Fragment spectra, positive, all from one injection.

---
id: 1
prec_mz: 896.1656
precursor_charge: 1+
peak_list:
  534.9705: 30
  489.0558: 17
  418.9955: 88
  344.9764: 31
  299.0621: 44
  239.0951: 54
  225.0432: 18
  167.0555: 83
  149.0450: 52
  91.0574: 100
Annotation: No annotation. tR 694 s.

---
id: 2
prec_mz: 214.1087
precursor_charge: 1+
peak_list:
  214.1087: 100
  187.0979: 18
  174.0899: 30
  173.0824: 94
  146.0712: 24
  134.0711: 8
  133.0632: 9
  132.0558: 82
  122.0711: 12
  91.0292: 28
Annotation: Composition C11H12N5+; not identified further. tR 782 s.
Peak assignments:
- 91.0292 = C5H3N2+
- 122.0711 = C6H8N3+ (loss of C5H4N2)
- 132.0558 = C7H6N3+ (loss of C4H6N2)
- 134.0711 = C7H8N3+ (loss of C4H4N2)
- 146.0712 = C8H8N3+ (loss of C3H4N2)
- 173.0824 = C9H9N4+ (loss of C2H3N)
- 174.0899 = C9H10N4+•
- 187.0979 = C10H11N4+ (loss of HCN)
- 214.1087 = precursor

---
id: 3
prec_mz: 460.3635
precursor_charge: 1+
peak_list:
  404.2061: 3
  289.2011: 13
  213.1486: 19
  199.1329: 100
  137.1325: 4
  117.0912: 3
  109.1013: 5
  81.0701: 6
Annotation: Best ion formula, uncertain: C25H50NO6+. tR 685 s.
Peak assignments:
- 81.0701 = C6H9+
- 109.1013 = C8H13+
- 199.1329 = C11H19O3+
- 213.1486 = C12H21O3+
- 289.2011 = C15H29O5+

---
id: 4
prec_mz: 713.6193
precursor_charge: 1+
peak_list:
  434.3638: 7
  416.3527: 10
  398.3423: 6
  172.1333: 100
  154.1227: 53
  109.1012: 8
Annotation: Formula only (level 4): ion C45H81N2O4+; adduct uncertain. tR 706 s.
Peak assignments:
- 109.1012 = C8H13+
- 154.1227 = C9H16NO+
- 172.1333 = C9H18NO2+
- 398.3423 = C27H44NO+
- 416.3527 = C27H46NO2+
- 434.3638 = C27H48NO3+

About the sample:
Source given for the study: environmental samples
Mass spectrometer: Q Exactive
Study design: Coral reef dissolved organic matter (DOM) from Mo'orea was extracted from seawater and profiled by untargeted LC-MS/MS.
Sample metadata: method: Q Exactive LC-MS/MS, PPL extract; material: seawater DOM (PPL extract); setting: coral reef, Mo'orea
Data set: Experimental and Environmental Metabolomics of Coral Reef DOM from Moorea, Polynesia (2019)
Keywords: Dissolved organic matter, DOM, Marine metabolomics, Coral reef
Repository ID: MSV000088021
